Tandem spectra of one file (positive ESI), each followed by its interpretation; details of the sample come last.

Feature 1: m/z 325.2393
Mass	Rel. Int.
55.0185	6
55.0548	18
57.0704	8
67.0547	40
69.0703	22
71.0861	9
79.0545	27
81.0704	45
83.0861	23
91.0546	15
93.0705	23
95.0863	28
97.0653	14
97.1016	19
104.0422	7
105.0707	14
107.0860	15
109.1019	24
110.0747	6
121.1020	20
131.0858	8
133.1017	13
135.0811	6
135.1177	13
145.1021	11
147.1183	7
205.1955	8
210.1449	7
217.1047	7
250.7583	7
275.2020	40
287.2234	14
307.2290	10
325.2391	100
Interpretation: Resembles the [M+H]+ spectrum of FA 18:2;O (m/z 297.2424); the precursor differs by +CO. That gives C19H32O4 ([M+H]+). Treat the relationship as a lead only. Retention 6.7 min.
Fragment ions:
- 325.2391 precursor
- 307.2290 C19H31O3+ (H2O lost)
- 147.1183 C11H15+ (C8H18O4 lost)
- 145.1021 C11H13+ (C8H20O4 lost)
- 135.1177 C10H15+ (C9H18O4 lost)
- 135.0811 C9H11O+ (C10H22O3 lost)
- 133.1017 C10H13+ (C9H20O4 lost)
- 131.0858 C10H11+ (C9H22O4 lost)
- 121.1020 C9H13+
- 109.1019 C8H13+
- 107.0860 C8H11+
- 105.0707 C8H9+
- 97.1016 C7H13+
- 97.0653 C6H9O+
- 95.0863 C7H11+
- 93.0705 C7H9+
- 91.0546 C7H7+
- 83.0861 C6H11+
- 81.0704 C6H9+
- 79.0545 C6H7+
- 71.0861 C5H11+
- 69.0703 C5H9+
- 67.0547 C5H7+
- 57.0704 C4H9+
- 55.0548 C4H7+
- 55.0185 C3H3O+

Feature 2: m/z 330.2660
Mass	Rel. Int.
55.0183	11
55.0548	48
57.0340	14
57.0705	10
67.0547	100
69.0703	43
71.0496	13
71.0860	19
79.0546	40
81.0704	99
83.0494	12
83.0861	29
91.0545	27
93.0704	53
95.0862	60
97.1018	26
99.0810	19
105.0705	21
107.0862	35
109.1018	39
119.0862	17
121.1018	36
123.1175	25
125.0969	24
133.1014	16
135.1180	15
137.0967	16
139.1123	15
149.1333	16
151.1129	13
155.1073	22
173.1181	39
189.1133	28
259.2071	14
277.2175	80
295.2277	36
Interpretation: Ion C18H36NO4+, likely [M+NH4]+ of C18H32O4; structure open. Confidence 0.98. Retention 6.7 min.
Fragment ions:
- 295.2277 C18H31O3+ (H2O + NH3 lost)
- 277.2175 C18H29O2+ (2 H2O + NH3 lost)
- 259.2071 C18H27O+ (H9NO3 lost)
- 189.1133 C9H17O4+ (C9H19N lost)
- 173.1181 C9H17O3+ (C9H19NO lost)
- 155.1073 C9H15O2+ (C9H21NO2 lost)
- 151.1129 C10H15O+ (C8H21NO3 lost)
- 149.1333 C11H17+ (C7H19NO4 lost)
- 139.1123 C9H15O+ (C9H21NO3 lost)
- 137.0967 C9H13O+ (C9H23NO3 lost)
- 135.1180 C10H15+ (C8H21NO4 lost)
- 133.1014 C10H13+ (C8H23NO4 lost)
- 125.0969 C8H13O+
- 123.1175 C9H15+
- 121.1018 C9H13+
- 119.0862 C9H11+
- 109.1018 C8H13+
- 107.0862 C8H11+
- 105.0705 C8H9+
- 99.0810 C6H11O+
- 97.1018 C7H13+
- 95.0862 C7H11+
- 93.0704 C7H9+
- 91.0545 C7H7+
- 83.0861 C6H11+
- 83.0494 C5H7O+
- 81.0704 C6H9+
- 79.0546 C6H7+
- 71.0860 C5H11+
- 71.0496 C4H7O+
- 69.0703 C5H9+
- 67.0547 C5H7+
- 57.0705 C4H9+
- 57.0340 C3H5O+
- 55.0548 C4H7+
- 55.0183 C3H3O+

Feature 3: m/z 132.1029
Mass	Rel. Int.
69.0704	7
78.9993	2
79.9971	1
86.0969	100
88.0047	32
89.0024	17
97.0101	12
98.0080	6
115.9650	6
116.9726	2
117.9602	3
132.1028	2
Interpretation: Ion C6H14NO2+, likely [M+H]+ of C6H13NO2; structure open. Class: Carboxylic acids and derivatives. Confidence 1.00. Retention 6.6 min.
Ranked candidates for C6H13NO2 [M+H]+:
- Leucine, CC(C)CC(N)C(=O)O, p=0.13
- Isoleucine, CCC(C)C(N)C(=O)O, p=0.06
- Norleucine, CCCCC(N)C(=O)O, p=0.04
- none of these, p=0.77
Fragment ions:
- 132.1028 precursor
- 86.0969 C5H12N+ (CH2O2 lost)
- 69.0704 C5H9+ (CH5NO2 lost)

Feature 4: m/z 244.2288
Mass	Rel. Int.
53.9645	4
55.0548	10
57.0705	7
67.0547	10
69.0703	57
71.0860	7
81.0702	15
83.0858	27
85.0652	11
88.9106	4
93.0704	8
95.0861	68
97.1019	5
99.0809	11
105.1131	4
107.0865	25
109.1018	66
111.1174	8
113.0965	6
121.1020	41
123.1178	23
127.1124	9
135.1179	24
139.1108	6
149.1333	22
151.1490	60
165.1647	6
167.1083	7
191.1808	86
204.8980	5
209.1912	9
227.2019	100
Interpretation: The ion is C14H30NO2+. Confidence 1.00. Retention 6.8 min.
Fragment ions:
- 227.2019 C14H27O2+ (NH3 lost)
- 209.1912 C14H25O+ (H2O + NH3 lost)
- 191.1808 C14H23+ (2 H2O + NH3 lost)
- 165.1647 C12H21+ (C2H9NO2 lost)
- 151.1490 C11H19+ (C3H11NO2 lost)
- 149.1333 C11H17+ (C3H13NO2 lost)
- 127.1124 C8H15O+ (C6H15NO lost)
- 123.1178 C9H15+ (C5H15NO2 lost)
- 121.1020 C9H13+ (C5H17NO2 lost)
- 113.0965 C7H13O+ (C7H17NO lost)
- 111.1174 C8H15+ (C6H15NO2 lost)
- 109.1018 C8H13+ (C6H17NO2 lost)
- 107.0865 C8H11+ (C6H19NO2 lost)
- 99.0809 C6H11O+ (C8H19NO lost)
- 97.1019 C7H13+ (C7H17NO2 lost)
- 95.0861 C7H11+ (C7H19NO2 lost)
- 93.0704 C7H9+ (C7H21NO2 lost)
- 85.0652 C5H9O+ (C9H21NO lost)
- 83.0858 C6H11+ (C8H19NO2 lost)
- 81.0702 C6H9+ (C8H21NO2 lost)
- 71.0860 C5H11+ (C9H19NO2 lost)
- 69.0703 C5H9+ (C9H21NO2 lost)
- 67.0547 C5H7+ (C9H23NO2 lost)
- 57.0705 C4H9+ (C10H21NO2 lost)
- 55.0548 C4H7+ (C10H23NO2 lost)

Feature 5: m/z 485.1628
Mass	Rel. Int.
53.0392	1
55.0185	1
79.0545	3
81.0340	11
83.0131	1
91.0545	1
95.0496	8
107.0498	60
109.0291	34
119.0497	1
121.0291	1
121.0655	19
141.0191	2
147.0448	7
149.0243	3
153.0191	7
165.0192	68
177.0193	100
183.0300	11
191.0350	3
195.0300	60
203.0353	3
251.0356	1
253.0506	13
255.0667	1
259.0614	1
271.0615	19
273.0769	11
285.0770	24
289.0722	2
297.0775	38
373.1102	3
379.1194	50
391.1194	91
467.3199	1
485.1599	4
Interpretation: Ion C29H25O7+, likely [M+H]+ of C29H24O7; structure open. Class: Diarylheptanoids. Confidence 0.97. Retention 6.7 min.
Ranked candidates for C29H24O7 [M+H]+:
- O=C1CC(c2ccc(O)cc2)Oc2c(Cc3cccc(O)c3)c(O)c(Cc3ccccc3O)c(O)c21 (in silico), p=0.07
- O=C1c2c(O)c(Cc3ccc(O)cc3)c(O)c(Cc3ccc(O)cc3)c2OC(c2ccccc2)C1O, p=0.03
- none of these, p=0.90
Fragment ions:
- 485.1599 precursor
- 391.1194 C23H19O6+ (C6H6O lost)
- 379.1194 C22H19O6+ (C7H6O lost)
- 297.0775 C17H13O5+ (C12H12O2 lost)
- 285.0770 C16H13O5+
- 273.0769 C15H13O5+
- 271.0615 C15H11O5+
- 253.0506 C15H9O4+
- 195.0300 C9H7O5+
- 183.0300 C8H7O5+
- 177.0193 C9H5O4+
- 165.0192 C8H5O4+
- 153.0191 C7H5O4+
- 147.0448 C9H7O2+
- 121.0655 C8H9O+
- 109.0291 C6H5O2+
- 107.0498 C7H7O+
- 95.0496 C6H7O+
- 81.0340 C5H5O+

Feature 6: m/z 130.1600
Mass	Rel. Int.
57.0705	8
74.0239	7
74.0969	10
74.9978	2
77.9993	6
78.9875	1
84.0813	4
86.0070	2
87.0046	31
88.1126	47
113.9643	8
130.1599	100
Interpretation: The ion is C8H20N+. Class: Organonitrogen compounds. Confidence 1.00. Retention 6.8 min.
Fragment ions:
- 130.1599 precursor
- 88.1126 C5H14N+ (C3H6 lost)
- 74.0969 C4H12N+ (C4H8 lost)
- 57.0705 C4H9+ (C4H11N lost)

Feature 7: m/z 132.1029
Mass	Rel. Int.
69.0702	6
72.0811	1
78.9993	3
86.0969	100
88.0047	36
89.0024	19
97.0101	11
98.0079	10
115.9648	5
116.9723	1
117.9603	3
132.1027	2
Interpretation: Ion C6H14NO2+, likely [M+H]+ of C6H13NO2; structure open. Class: Carboxylic acids and derivatives. Confidence 1.00. Retention 6.8 min.
Ranked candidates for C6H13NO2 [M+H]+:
- Leucine, CC(C)CC(N)C(=O)O, p=0.13
- Isoleucine, CCC(C)C(N)C(=O)O, p=0.06
- Norleucine, CCCCC(N)C(=O)O, p=0.04
- none of these, p=0.77
Fragment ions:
- 132.1027 precursor
- 86.0969 C5H12N+ (CH2O2 lost)
- 69.0702 C5H9+ (CH5NO2 lost)

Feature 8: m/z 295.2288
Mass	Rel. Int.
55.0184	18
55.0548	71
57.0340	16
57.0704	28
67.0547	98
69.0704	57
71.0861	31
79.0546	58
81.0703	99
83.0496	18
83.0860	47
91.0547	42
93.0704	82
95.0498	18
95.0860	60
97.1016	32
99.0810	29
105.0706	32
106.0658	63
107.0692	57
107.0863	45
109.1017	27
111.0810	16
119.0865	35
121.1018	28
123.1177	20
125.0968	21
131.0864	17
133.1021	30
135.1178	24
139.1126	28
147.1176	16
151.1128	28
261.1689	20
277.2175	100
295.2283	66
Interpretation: The ion is C18H31O3+. Confidence 1.00. Retention 6.8 min.
Fragment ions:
- 295.2283 precursor
- 277.2175 C18H29O2+ (H2O lost)
- 151.1128 C10H15O+ (C8H16O2 lost)
- 147.1176 C11H15+ (C7H16O3 lost)
- 139.1126 C9H15O+ (C9H16O2 lost)
- 135.1178 C10H15+ (C8H16O3 lost)
- 133.1021 C10H13+ (C8H18O3 lost)
- 131.0864 C10H11+ (C8H20O3 lost)
- 125.0968 C8H13O+ (C10H18O2 lost)
- 123.1177 C9H15+ (C9H16O3 lost)
- 121.1018 C9H13+ (C9H18O3 lost)
- 119.0865 C9H11+ (C9H20O3 lost)
- 111.0810 C7H11O+ (C11H20O2 lost)
- 109.1017 C8H13+ (C10H18O3 lost)
- 107.0863 C8H11+ (C10H20O3 lost)
- 105.0706 C8H9+ (C10H22O3 lost)
- 99.0810 C6H11O+ (C12H20O2 lost)
- 97.1016 C7H13+ (C11H18O3 lost)
- 95.0860 C7H11+
- 95.0498 C6H7O+
- 93.0704 C7H9+
- 91.0547 C7H7+
- 83.0860 C6H11+
- 83.0496 C5H7O+
- 81.0703 C6H9+
- 79.0546 C6H7+
- 71.0861 C5H11+
- 69.0704 C5H9+
- 67.0547 C5H7+
- 57.0704 C4H9+
- 57.0340 C3H5O+
- 55.0548 C4H7+
- 55.0184 C3H3O+

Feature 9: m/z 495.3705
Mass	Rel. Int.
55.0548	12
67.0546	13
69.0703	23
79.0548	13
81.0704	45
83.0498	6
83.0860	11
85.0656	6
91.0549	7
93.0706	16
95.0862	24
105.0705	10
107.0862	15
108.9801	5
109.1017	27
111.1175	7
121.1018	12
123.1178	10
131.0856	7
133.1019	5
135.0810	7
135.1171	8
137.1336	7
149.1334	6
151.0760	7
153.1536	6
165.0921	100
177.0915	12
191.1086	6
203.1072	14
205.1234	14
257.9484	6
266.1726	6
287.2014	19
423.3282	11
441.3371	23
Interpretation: Ion C29H51O6+, likely [M+H]+ of C29H50O6; structure open. Class: Prenol lipids. Confidence 0.92. Retention 6.9 min.
Fragment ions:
- 441.3371 C29H45O3+ (3 H2O lost)
- 423.3282 C29H43O2+ (H8O4 lost)
- 205.1234 C13H17O2+
- 203.1072 C13H15O2+
- 191.1086 C12H15O2+
- 177.0915 C11H13O2+
- 165.0921 C10H13O2+
- 151.0760 C9H11O2+
- 149.1334 C11H17+
- 137.1336 C10H17+
- 135.1171 C10H15+
- 135.0810 C9H11O+
- 133.1019 C10H13+
- 131.0856 C10H11+
- 123.1178 C9H15+
- 121.1018 C9H13+
- 111.1175 C8H15+
- 109.1017 C8H13+
- 107.0862 C8H11+
- 105.0705 C8H9+
- 95.0862 C7H11+
- 93.0706 C7H9+
- 91.0549 C7H7+
- 85.0656 C5H9O+
- 83.0860 C6H11+
- 83.0498 C5H7O+
- 81.0704 C6H9+
- 79.0548 C6H7+
- 69.0703 C5H9+
- 67.0546 C5H7+
- 55.0548 C4H7+

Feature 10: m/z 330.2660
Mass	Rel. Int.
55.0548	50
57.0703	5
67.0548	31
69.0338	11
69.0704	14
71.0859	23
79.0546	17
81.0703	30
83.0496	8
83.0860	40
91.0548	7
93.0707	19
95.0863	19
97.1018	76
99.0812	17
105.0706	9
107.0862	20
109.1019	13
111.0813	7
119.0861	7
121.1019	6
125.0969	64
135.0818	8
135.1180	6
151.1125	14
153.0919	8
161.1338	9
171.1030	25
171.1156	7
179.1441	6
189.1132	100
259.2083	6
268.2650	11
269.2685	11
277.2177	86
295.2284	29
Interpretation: Ion C18H36NO4+, likely [M+NH4]+ of C18H32O4; structure open. Class: Fatty Acyls. Confidence 0.97. Retention 6.6 min.
Fragment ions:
- 295.2284 C18H31O3+ (H2O + NH3 lost)
- 277.2177 C18H29O2+ (2 H2O + NH3 lost)
- 268.2650 C17H34NO+ (CH2O3 lost)
- 259.2083 C18H27O+ (H9NO3 lost)
- 189.1132 C9H17O4+ (C9H19N lost)
- 179.1441 C12H19O+ (C6H17NO3 lost)
- 171.1030 C9H15O3+ (C9H21NO lost)
- 161.1338 C12H17+ (C6H19NO4 lost)
- 153.0919 C9H13O2+ (C9H23NO2 lost)
- 151.1125 C10H15O+ (C8H21NO3 lost)
- 135.1180 C10H15+ (C8H21NO4 lost)
- 135.0818 C9H11O+ (C9H25NO3 lost)
- 125.0969 C8H13O+
- 121.1019 C9H13+
- 119.0861 C9H11+
- 111.0813 C7H11O+
- 109.1019 C8H13+
- 107.0862 C8H11+
- 105.0706 C8H9+
- 99.0812 C6H11O+
- 97.1018 C7H13+
- 95.0863 C7H11+
- 93.0707 C7H9+
- 91.0548 C7H7+
- 83.0860 C6H11+
- 83.0496 C5H7O+
- 81.0703 C6H9+
- 79.0546 C6H7+
- 71.0859 C5H11+
- 69.0704 C5H9+
- 69.0338 C4H5O+
- 67.0548 C5H7+
- 57.0703 C4H9+
- 55.0548 C4H7+

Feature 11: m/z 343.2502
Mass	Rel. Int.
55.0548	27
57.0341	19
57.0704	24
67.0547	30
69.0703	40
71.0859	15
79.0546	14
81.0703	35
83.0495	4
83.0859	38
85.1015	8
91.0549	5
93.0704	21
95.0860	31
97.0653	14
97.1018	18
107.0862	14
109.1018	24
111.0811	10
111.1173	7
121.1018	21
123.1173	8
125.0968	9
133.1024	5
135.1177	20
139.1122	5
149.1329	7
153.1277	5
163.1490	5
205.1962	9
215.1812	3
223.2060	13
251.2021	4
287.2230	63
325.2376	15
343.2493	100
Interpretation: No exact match. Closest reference: MG 16:1 ([M+H-H2O]+ 311.2581), shifted by +31.9898 (+O2). That gives C19H35O5+. Probably two more oxygens; the site is not known. Treat the relationship as a lead only. Retention 6.7 min.
Fragment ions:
- 343.2493 precursor
- 251.2021 C16H27O2+ (C3H8O3 lost)
- 163.1490 C12H19+ (C7H16O5 lost)
- 153.1277 C10H17O+ (C9H18O4 lost)
- 149.1329 C11H17+ (C8H18O5 lost)
- 139.1122 C9H15O+
- 135.1177 C10H15+
- 125.0968 C8H13O+
- 123.1173 C9H15+
- 121.1018 C9H13+
- 111.1173 C8H15+
- 111.0811 C7H11O+
- 109.1018 C8H13+
- 107.0862 C8H11+
- 97.1018 C7H13+
- 97.0653 C6H9O+
- 95.0860 C7H11+
- 93.0704 C7H9+
- 85.1015 C6H13+
- 83.0859 C6H11+
- 83.0495 C5H7O+
- 81.0703 C6H9+
- 79.0546 C6H7+
- 71.0859 C5H11+
- 69.0703 C5H9+
- 67.0547 C5H7+
- 57.0704 C4H9+
- 57.0341 C3H5O+
- 55.0548 C4H7+

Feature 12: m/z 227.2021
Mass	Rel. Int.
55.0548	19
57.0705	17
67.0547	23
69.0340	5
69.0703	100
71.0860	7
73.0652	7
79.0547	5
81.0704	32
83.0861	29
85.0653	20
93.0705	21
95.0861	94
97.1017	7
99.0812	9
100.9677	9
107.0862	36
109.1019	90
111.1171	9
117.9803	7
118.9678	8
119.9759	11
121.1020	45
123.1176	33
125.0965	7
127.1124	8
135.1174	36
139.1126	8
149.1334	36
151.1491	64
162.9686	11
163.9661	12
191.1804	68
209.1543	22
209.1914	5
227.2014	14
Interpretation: The ion is C14H27O2+. Confidence 1.00. Retention 6.8 min.
Fragment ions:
- 227.2014 precursor
- 209.1914 C14H25O+ (H2O lost)
- 191.1804 C14H23+ (2 H2O lost)
- 151.1491 C11H19+ (C3H8O2 lost)
- 149.1334 C11H17+ (C3H10O2 lost)
- 139.1126 C9H15O+ (C5H12O lost)
- 127.1124 C8H15O+ (C6H12O lost)
- 125.0965 C8H13O+ (C6H14O lost)
- 123.1176 C9H15+ (C5H12O2 lost)
- 121.1020 C9H13+ (C5H14O2 lost)
- 111.1171 C8H15+ (C6H12O2 lost)
- 109.1019 C8H13+ (C6H14O2 lost)
- 107.0862 C8H11+ (C6H16O2 lost)
- 99.0812 C6H11O+ (C8H16O lost)
- 97.1017 C7H13+ (C7H14O2 lost)
- 95.0861 C7H11+ (C7H16O2 lost)
- 93.0705 C7H9+ (C7H18O2 lost)
- 85.0653 C5H9O+ (C9H18O lost)
- 83.0861 C6H11+ (C8H16O2 lost)
- 81.0704 C6H9+ (C8H18O2 lost)
- 79.0547 C6H7+ (C8H20O2 lost)
- 73.0652 C4H9O+ (C10H18O lost)
- 71.0860 C5H11+ (C9H16O2 lost)
- 69.0703 C5H9+ (C9H18O2 lost)
- 69.0340 C4H5O+ (C10H22O lost)
- 67.0547 C5H7+ (C9H20O2 lost)
- 57.0705 C4H9+ (C10H18O2 lost)
- 55.0548 C4H7+ (C10H20O2 lost)

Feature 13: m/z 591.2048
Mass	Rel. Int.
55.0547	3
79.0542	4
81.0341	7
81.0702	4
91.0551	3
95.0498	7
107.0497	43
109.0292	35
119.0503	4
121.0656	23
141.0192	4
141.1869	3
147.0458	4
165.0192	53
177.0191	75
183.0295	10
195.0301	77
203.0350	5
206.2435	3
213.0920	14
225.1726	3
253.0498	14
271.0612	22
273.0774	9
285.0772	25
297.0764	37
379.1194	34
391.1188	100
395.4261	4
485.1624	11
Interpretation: Ion C36H31O8+, likely [M+H]+ of C36H30O8; structure open. Class: Diarylheptanoids. Confidence 0.97. Retention 6.7 min.
Fragment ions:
- 485.1624 C29H25O7+ (C7H6O lost)
- 391.1188 C23H19O6+
- 379.1194 C22H19O6+
- 297.0764 C17H13O5+
- 285.0772 C16H13O5+
- 273.0774 C15H13O5+
- 271.0612 C15H11O5+
- 253.0498 C15H9O4+
- 213.0920 C14H13O2+
- 203.0350 C11H7O4+
- 195.0301 C9H7O5+
- 183.0295 C8H7O5+
- 177.0191 C9H5O4+
- 165.0192 C8H5O4+
- 121.0656 C8H9O+
- 109.0292 C6H5O2+
- 107.0497 C7H7O+
- 95.0498 C6H7O+
- 81.0702 C6H9+
- 81.0341 C5H5O+
- 79.0542 C6H7+

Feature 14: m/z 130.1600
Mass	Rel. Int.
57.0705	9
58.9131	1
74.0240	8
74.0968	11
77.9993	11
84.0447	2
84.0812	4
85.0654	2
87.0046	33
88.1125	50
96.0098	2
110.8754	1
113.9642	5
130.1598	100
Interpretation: The ion is C8H20N+. Class: Organonitrogen compounds. Confidence 1.00. Retention 6.7 min.
Fragment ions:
- 130.1598 precursor
- 88.1125 C5H14N+ (C3H6 lost)
- 74.0968 C4H12N+ (C4H8 lost)
- 57.0705 C4H9+ (C4H11N lost)

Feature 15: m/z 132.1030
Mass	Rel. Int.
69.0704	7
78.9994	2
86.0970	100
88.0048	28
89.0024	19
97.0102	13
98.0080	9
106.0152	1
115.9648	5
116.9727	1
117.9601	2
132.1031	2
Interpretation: Ion C6H14NO2+, likely [M+H]+ of C6H13NO2; structure open. Class: Carboxylic acids and derivatives. Confidence 1.00. Retention 6.9 min.
Ranked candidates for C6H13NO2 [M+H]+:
- Leucine, CC(C)CC(N)C(=O)O, p=0.13
- Isoleucine, CCC(C)C(N)C(=O)O, p=0.06
- Norleucine, CCCCC(N)C(=O)O, p=0.04
- none of these, p=0.77
Fragment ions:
- 132.1031 precursor
- 86.0970 C5H12N+ (CH2O2 lost)
- 69.0704 C5H9+ (CH5NO2 lost)

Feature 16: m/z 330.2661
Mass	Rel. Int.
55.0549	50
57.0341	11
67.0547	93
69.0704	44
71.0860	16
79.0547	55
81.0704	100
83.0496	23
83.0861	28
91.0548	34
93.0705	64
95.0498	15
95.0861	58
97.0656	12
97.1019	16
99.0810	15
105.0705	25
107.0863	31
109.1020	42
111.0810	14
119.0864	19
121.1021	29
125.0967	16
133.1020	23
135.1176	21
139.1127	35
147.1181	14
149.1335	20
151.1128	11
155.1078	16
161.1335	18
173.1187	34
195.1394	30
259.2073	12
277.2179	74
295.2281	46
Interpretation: Ion C18H36NO4+, likely [M+NH4]+ of C18H32O4; structure open. Confidence 0.98. Retention 6.9 min.
Fragment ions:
- 295.2281 C18H31O3+ (H2O + NH3 lost)
- 277.2179 C18H29O2+ (2 H2O + NH3 lost)
- 259.2073 C18H27O+ (H9NO3 lost)
- 173.1187 C9H17O3+ (C9H19NO lost)
- 161.1335 C12H17+ (C6H19NO4 lost)
- 155.1078 C9H15O2+ (C9H21NO2 lost)
- 151.1128 C10H15O+ (C8H21NO3 lost)
- 149.1335 C11H17+ (C7H19NO4 lost)
- 147.1181 C11H15+ (C7H21NO4 lost)
- 139.1127 C9H15O+ (C9H21NO3 lost)
- 135.1176 C10H15+ (C8H21NO4 lost)
- 133.1020 C10H13+ (C8H23NO4 lost)
- 125.0967 C8H13O+
- 121.1021 C9H13+
- 119.0864 C9H11+
- 111.0810 C7H11O+
- 109.1020 C8H13+
- 107.0863 C8H11+
- 105.0705 C8H9+
- 99.0810 C6H11O+
- 97.1019 C7H13+
- 97.0656 C6H9O+
- 95.0861 C7H11+
- 95.0498 C6H7O+
- 93.0705 C7H9+
- 91.0548 C7H7+
- 83.0861 C6H11+
- 83.0496 C5H7O+
- 81.0704 C6H9+
- 79.0547 C6H7+
- 71.0860 C5H11+
- 69.0704 C5H9+
- 67.0547 C5H7+
- 57.0341 C3H5O+
- 55.0549 C4H7+

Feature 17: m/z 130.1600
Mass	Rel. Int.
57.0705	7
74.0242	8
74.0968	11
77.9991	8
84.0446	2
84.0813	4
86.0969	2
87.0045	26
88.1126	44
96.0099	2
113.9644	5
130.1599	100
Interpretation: The ion is C8H20N+. Class: Organonitrogen compounds. Confidence 1.00. Retention 6.6 min.
Fragment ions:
- 130.1599 precursor
- 88.1126 C5H14N+ (C3H6 lost)
- 74.0968 C4H12N+ (C4H8 lost)
- 57.0705 C4H9+ (C4H11N lost)

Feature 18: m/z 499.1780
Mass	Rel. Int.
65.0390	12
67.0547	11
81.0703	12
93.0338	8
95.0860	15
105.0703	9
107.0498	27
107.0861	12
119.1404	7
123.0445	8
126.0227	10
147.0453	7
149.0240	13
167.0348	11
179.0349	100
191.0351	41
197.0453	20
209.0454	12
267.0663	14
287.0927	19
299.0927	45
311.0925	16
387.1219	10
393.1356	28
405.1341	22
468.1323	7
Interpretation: Ion C30H27O7+, likely [M+H]+ of C30H26O7; structure open. Class: Diarylheptanoids. Confidence 0.94. Retention 6.7 min.
Ranked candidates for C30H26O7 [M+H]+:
- COc1c(Cc2ccccc2O)c(O)c2c(c1Cc1ccccc1O)OC(c1ccc(O)cc1)CC2=O (in silico), p=0.04
- COc1c(Cc2ccccc2O)c(O)c(Cc2ccccc2O)c(O)c1C(=O)C=Cc1cccc(O)c1 (in silico), p=0.03
- COc1c(Cc2ccccc2O)c(O)c(Cc2ccccc2O)c2c1C(=O)CC(c1ccc(O)cc1)O2 (in silico), p=0.03
- none of these, p=0.90
Fragment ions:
- 405.1341 C24H21O6+ (C6H6O lost)
- 393.1356 C23H21O6+ (C7H6O lost)
- 311.0925 C18H15O5+ (C12H12O2 lost)
- 299.0927 C17H15O5+
- 287.0927 C16H15O5+
- 267.0663 C16H11O4+
- 209.0454 C10H9O5+
- 197.0453 C9H9O5+
- 191.0351 C10H7O4+
- 179.0349 C9H7O4+
- 167.0348 C8H7O4+
- 149.0240 C8H5O3+
- 147.0453 C9H7O2+
- 123.0445 C7H7O2+
- 107.0861 C8H11+
- 107.0498 C7H7O+
- 105.0703 C8H9+
- 95.0860 C7H11+
- 93.0338 C6H5O+
- 81.0703 C6H9+
- 67.0547 C5H7+
- 65.0390 C5H5+

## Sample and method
Species: Mus musculus
Mass spectrometer: Q Exactive
Study: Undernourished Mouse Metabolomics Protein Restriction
